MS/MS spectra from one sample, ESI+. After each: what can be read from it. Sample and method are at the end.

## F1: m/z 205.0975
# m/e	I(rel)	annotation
91.053	6.3	C7H7+ (C4H6N2O2 lost)
115.054	16.2	C9H7+ (C2H6N2O2 lost)
116.058	3.4
117.058	12.7
118.065	91.5	C8H8N+ (piece *c1c[nH]c2ccccc12)
119.068	6.0
130.065	18.9	C9H8N+ indolylmethyl (quinolinium)
132.081	28.3	C9H10N+ (piece *Cc1c[nH]c2ccccc12)
133.085	2.3
142.065	22.7	C10H8N+ (CH5NO2 lost)
143.072	49.5	C10H9N+•
144.080	47.2	C10H10N+ (CH3NO2 lost)
145.083	3.5
146.060	100.0	C9H8NO+ (C2H5NO lost)
147.063	7.2
155.061	5.9
159.092	15.9	C10H11N2+ tryptophan immonium
160.074	3.6
170.060	18.0	C11H8NO+ (H2O + NH3 lost)
171.064	2.1
188.070	15.0	C11H10NO2+ (NH3 lost)
Identity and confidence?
Neutral formula C11H12N2O2 ([M+H]+); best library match Tryptophan, SMILES C(c1c[nH]c2ccccc12)C(N)C(=O)O. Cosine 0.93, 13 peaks. Eluted at 53 s.

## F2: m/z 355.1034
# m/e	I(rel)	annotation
117.033	3.0	C8H5O+
135.044	14.2	C8H7O2+
145.028	10.8	C9H5O2+
163.039	100.0	C9H7O3+ (C7H12O6 lost)
164.043	7.9
Identity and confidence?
[M+H]+, C16H18O9, O=C(C=Cc1ccc(O)c(O)c1)OC1CC(O)(C(=O)O)CC(O)C1O, Chlorogenic Acid [level 2] The isomer Cryptochlorogenic acid (O=C(C=Cc1ccc(O)c(O)c1)OC1C(O)CC(O)(C(=O)O)CC1O) fits about as well. Eluted at 122 s.

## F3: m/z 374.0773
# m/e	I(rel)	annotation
135.043	15.8	C8H7O2+
145.029	8.8
146.029	4.5
161.011	4.6
163.039	100.0
164.041	13.4
203.024	4.6
215.055	3.4
249.028	4.0
255.016	4.8
273.028	10.2
What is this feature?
Level 4: C15H14F3N3O3S | [M+H]+. Eluted at 123 s.

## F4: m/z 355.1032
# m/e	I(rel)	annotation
117.034	3.2	C8H5O+
135.044	14.7	C8H7O2+
145.029	12.5	C9H5O2+
163.039	100.0	C9H7O3+ (C7H12O6 lost)
164.043	9.4
Annotation?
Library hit: Chlorogenic Acid; C16H18O9; [M+H]+; O=C(C=Cc1ccc(O)c(O)c1)OC1CC(O)(C(=O)O)CC(O)C1O. Ambiguous: Cryptochlorogenic acid (O=C(C=Cc1ccc(O)c(O)c1)OC1C(O)CC(O)(C(=O)O)CC1O) fits too. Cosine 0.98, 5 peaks. Eluted at 132 s.

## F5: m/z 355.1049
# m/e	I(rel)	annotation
117.035	4.6
135.043	20.6	C8H7O2+
145.029	16.9	C9H5O2+
163.039	100.0	C9H7O3+ (C7H12O6 lost)
164.042	10.5
165.045	2.0
Identity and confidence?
Neutral formula C16H18O9 ([M+H]+); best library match Chlorogenic Acid, SMILES O=C(C=Cc1ccc(O)c(O)c1)OC1CC(O)(C(=O)O)CC(O)C1O. Ambiguous: Cryptochlorogenic acid (O=C(C=Cc1ccc(O)c(O)c1)OC1C(O)CC(O)(C(=O)O)CC1O) fits too. Eluted at 181 s.

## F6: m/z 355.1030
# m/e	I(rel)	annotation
117.033	3.3	C8H5O+
127.086	2.2
135.045	13.6	C8H7O2+
136.074	4.2
145.029	15.3	C9H5O2+
155.081	3.7
163.040	100.0	C9H7O3+ (C7H12O6 lost)
164.043	8.3
165.057	2.2
182.083	2.7
Which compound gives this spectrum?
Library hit: Chlorogenic Acid; C16H18O9; [M+H]+; O=C(C=Cc1ccc(O)c(O)c1)OC1CC(O)(C(=O)O)CC(O)C1O. Alternative with the same formula: Cryptochlorogenic acid (O=C(C=Cc1ccc(O)c(O)c1)OC1C(O)CC(O)(C(=O)O)CC1O). Belongs to Organic oxygen compounds > Organooxygen compounds. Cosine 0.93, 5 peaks. Eluted at 184 s.

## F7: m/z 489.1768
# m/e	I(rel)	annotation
131.048	12.9
133.066	3.9
137.060	100.0	C8H9O2+
138.063	14.2
145.065	4.7	C10H9O+
147.044	47.5	C9H7O2+
148.049	4.3
161.060	26.6	C10H9O2+
162.066	6.2
163.074	8.4	C10H11O2+
173.061	15.7	C11H9O2+
174.063	4.7
185.062	6.4
191.082	6.7
203.083	4.6
219.083	8.3
231.082	10.1
237.091	5.8	C16H13O2+
247.076	5.3	C17H11O2+
248.083	3.7
249.090	10.0	C17H13O2+
251.106	18.2	C17H15O2+
252.113	3.4
259.077	10.1
265.087	11.6	C17H13O3+
266.089	3.7
277.086	25.2	C18H13O3+
278.091	7.2
279.100	12.3	C18H15O3+
280.106	3.7
291.105	6.7
297.113	32.7	C18H17O4+ (C7H12O6 lost)
298.117	8.0
307.128	4.8
309.115	10.5
325.141	6.2
What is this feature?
The ion is C25H29O10+. Eluted at 194 s.

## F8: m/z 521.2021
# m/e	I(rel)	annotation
103.053	11.1	C8H7+
105.070	2.2
131.049	100.0	C9H7O+
132.052	11.7
133.065	7.5	C9H9O+
137.059	3.5
161.060	21.7	C10H9O2+
162.064	2.7
163.076	25.9	C10H11O2+
164.080	2.5
187.076	2.3
Which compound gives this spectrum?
The ion is C26H33O11+. Eluted at 199 s.

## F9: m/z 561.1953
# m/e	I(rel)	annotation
119.049	0.6
131.049	4.3	C9H7O+
133.062	0.6
146.073	1.1
161.059	2.4	C10H9O2+
161.096	1.0	C11H13O+
163.073	2.7	C8H12NaO2+
165.053	0.6
175.037	2.2	C8H8NaO3+
175.076	0.5
177.054	1.8	C10H9O3+
179.067	0.8
185.046	0.7
189.091	0.6
202.061	6.0
203.065	1.0
219.019	0.9
219.064	2.2
220.072	1.0
237.027	0.9
309.101	0.7
351.106	9.2
352.083	0.7
352.110	1.3
363.107	1.4
365.121	10.1	C16H22NaO8+ (C10H12O4 lost)
366.125	2.2
381.128	0.8
385.090	0.5
399.142	21.0	C20H24NaO7+ (C6H10O5 lost)
400.146	6.7
401.147	1.1
415.104	0.8
433.125	0.9
543.187	0.6
561.195	100.0	C26H34NaO12+ precursor
Annotation?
C26H34NaO12+; most likely C26H34O12 as [M+Na]+. No structure assigned. Class: Lignan glycosides. Eluted at 199 s.
Candidates for C26H34O12 [M+Na]+, with the chance of each: Citrusin A, COc1cc(C=CCO)ccc1OC(CO)C(O)c1ccc(OC2OC(CO)C(O)C(O)C2O)c(OC)c1 0.45; COc1cc(C(O)C(COC2OC(CO)C(O)C(O)C2O)Oc2ccc(C=CCO)cc2OC)ccc1O 0.04; COc1ccc(C=CCO)cc1OC(CO)C(O)c1ccc(OC2OC(CO)C(O)C(O)C2O)c(OC)c1 0.03; none of these 0.48

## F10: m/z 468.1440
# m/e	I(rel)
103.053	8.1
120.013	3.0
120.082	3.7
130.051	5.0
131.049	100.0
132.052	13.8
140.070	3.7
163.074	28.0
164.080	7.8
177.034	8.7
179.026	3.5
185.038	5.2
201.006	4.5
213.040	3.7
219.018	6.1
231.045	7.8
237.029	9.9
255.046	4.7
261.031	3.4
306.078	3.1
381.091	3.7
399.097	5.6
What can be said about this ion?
Unassigned. Eluted at 202 s.

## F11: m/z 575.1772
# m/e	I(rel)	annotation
127.042	4.6
131.050	14.5	C9H7O+
133.063	3.9
137.059	100.0	C8H9O2+
138.062	10.3
145.062	8.3
147.043	45.1	C9H7O2+
148.046	5.3
149.060	5.9	C9H9O2+
159.029	5.8	C6H7O5+
161.060	56.4	C10H9O2+
162.067	8.8
163.072	5.0
173.059	30.6	C11H9O2+
185.059	13.2	C12H9O2+
219.079	4.2
247.084	7.6
249.090	8.2	C17H13O2+
251.107	15.5	C17H15O2+
259.076	11.1	C18H11O2+
263.112	4.5	C11H19O7+
265.089	9.3
266.092	6.7
269.117	4.5	C17H17O3+
277.087	38.8
278.092	8.3
279.101	15.0	C18H15O3+
291.104	9.4
292.102	3.7
297.113	76.2	C18H17O4+
298.118	12.4
309.115	28.1
310.118	13.3
327.120	4.4
Annotation?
The ion is C28H31O13+. Eluted at 214 s.

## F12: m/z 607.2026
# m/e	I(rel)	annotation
103.052	8.1
105.071	2.3
131.048	100.0	C9H7O+
132.052	9.8
133.064	7.2	C9H9O+
137.059	5.9
147.045	2.9
159.029	2.5
161.060	25.5	C10H9O2+
162.064	3.8
163.075	32.1	C10H11O2+
164.081	4.0
187.076	2.1
317.158	9.7
Best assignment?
The ion is C29H35O14+. Eluted at 217 s.

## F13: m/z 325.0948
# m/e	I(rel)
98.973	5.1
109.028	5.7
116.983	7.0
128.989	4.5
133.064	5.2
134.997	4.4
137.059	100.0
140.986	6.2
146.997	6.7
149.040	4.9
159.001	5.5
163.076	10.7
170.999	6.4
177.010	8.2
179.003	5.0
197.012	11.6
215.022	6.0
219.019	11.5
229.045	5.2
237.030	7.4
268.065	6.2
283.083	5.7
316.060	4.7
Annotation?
Unknown. Eluted at 235 s.

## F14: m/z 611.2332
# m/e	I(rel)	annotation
85.027	4.0
97.029	4.3	C5H5O2+
105.016	4.1
109.029	6.2	C6H5O2+
127.040	10.6
131.047	2.7
133.065	17.4	C9H9O+
137.060	100.0	C8H9O2+
138.063	4.4
145.053	8.3
151.076	6.0	C9H11O2+
159.027	4.9
161.058	3.7
163.076	38.7	C10H11O2+
164.082	3.7
165.093	3.3
175.072	2.9
177.094	3.5
189.096	4.1
203.109	10.6
204.118	3.1
211.145	3.4
219.102	8.1	C13H15O3+
221.118	2.8
229.091	3.0
263.109	2.7
295.133	15.7	C19H19O3+
296.137	2.7
327.160	25.9	C20H23O4+
328.164	6.7
351.161	5.7	C22H23O4+
365.139	2.7
419.129	2.9
563.176	2.7
609.260	3.8
Annotation?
C29H39O14+; most likely C29H38O14 as [M+H]+. No structure assigned. Class: Lignan glycosides. Eluted at 236 s.
Candidates for C29H38O14 [M+H]+, with the chance of each: COc1cc(CC(CO)C(COC2OC(COC(=O)CC(=O)O)C(O)C(O)C2O)Cc2ccc(O)c(OC)c2)ccc1O (in silico) 0.18; none of these 0.82

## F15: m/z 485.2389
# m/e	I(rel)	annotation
93.070	9.7	C7H9+
97.065	8.2	C6H9O+
105.019	24.1	C3H5O4+
105.071	9.8
107.086	12.6	C8H11+
109.028	22.9	C6H5O2+
109.100	16.8	C8H13+
119.086	16.9	C9H11+
121.100	22.2	C9H13+
123.116	16.7
127.040	33.3	C6H7O3+
131.085	9.2	C10H11+
133.101	30.6	C10H13+
135.080	14.2	C9H11O+
135.116	37.4	C10H15+
145.048	22.6
145.101	37.8	C11H13+
147.117	10.2	C11H15+
149.133	12.2	C11H17+
151.113	8.6
159.117	41.6	C12H15+
161.134	18.2
163.112	20.3	C11H15O+
164.116	8.1
173.132	15.1	C13H17+
175.149	26.6
176.152	8.5
189.040	8.6	C7H9O6+
191.180	18.1	C14H23+
201.164	81.9	C15H21+
202.168	8.9
203.181	9.3
219.175	100.0	C15H23O+
220.181	20.4
231.047	8.0
237.186	16.9	C15H25O2+
What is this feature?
The ion is C24H37O10+. Eluted at 254 s.

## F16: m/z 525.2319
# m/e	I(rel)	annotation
120.080	2.4
145.101	2.2	C11H13+
159.116	3.3	C12H15+
183.150	2.5
201.162	2.7
223.169	3.4	C14H23O2+
229.032	2.1	C7H10NaO7+
245.064	2.9	C8H14NaO7+
259.169	4.0	C17H23O2+
271.045	6.3	C11H11O8+
275.136	3.5
289.053	18.6	C9H14NaO9+
290.054	2.2
293.143	3.0
421.222	3.6	C23H33O7+ (CH5NaO4 lost)
439.234	8.8	C23H35O8+ (CH3NaO3 lost)
440.239	3.2
481.242	35.1	C23H38NaO9+ (CO2 lost)
482.247	5.2
507.218	7.2	C24H36NaO10+ (H2O lost)
525.229	100.0	C24H38NaO11+ precursor
Identity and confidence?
C24H38NaO11+; most likely C24H38O11 as [M+Na]+. No structure assigned. Eluted at 255 s.

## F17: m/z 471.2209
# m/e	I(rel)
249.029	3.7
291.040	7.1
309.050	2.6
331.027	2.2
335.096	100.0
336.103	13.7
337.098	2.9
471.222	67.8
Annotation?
C21H36NaO10+; most likely C21H36O10 as [M+Na]+. No structure assigned. Eluted at 264 s.

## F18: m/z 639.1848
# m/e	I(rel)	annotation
103.054	9.0	C8H7+
121.028	20.4	C7H5O2+
122.030	3.7
131.049	100.0	C9H7O+
132.052	8.2
133.065	6.4	C9H9O+
139.038	2.5
147.044	11.8	C9H7O2+
149.059	2.2
161.061	26.3	C10H9O2+
162.065	4.8
163.075	36.1	C10H11O2+
164.080	3.2
179.070	12.8	C10H11O3+
185.058	11.1	C10H10NaO2+
186.062	2.5
201.053	5.6	C10H10NaO3+
291.103	14.0
317.104	2.8
323.129	2.4
339.088	7.0
501.154	8.0
502.152	4.9
639.185	7.8	C34H32NaO11+ precursor
Best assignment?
C34H32NaO11+; most likely C34H32O11 as [M+Na]+. No structure assigned. Class: Furanoid lignans. Eluted at 352 s.
Candidates for C34H32O11 [M+Na]+, with the chance of each: COc1cc(C(O)C(COC(=O)c2ccc(O)cc2)Oc2ccc(C=CCOC(=O)c3ccc(O)cc3)cc2OC)ccc1O (in silico) 0.16; COc1ccc(C(O)C(COC(=O)c2ccc(O)cc2)Oc2ccc(C=CCOC(=O)c3ccc(O)cc3)cc2OC)cc1O (in silico) 0.08; none of these 0.76

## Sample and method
Source given for the study: food metagenome
Instrument: maXis
Extract: ethanol-water (19:1)
Setting: solid material, frozen
Material: Carrots_raw
Food category: food_source_plant
Method: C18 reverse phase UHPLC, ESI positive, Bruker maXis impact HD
Dataset: GFOP - Food - Beverage - Data set 1
Keywords: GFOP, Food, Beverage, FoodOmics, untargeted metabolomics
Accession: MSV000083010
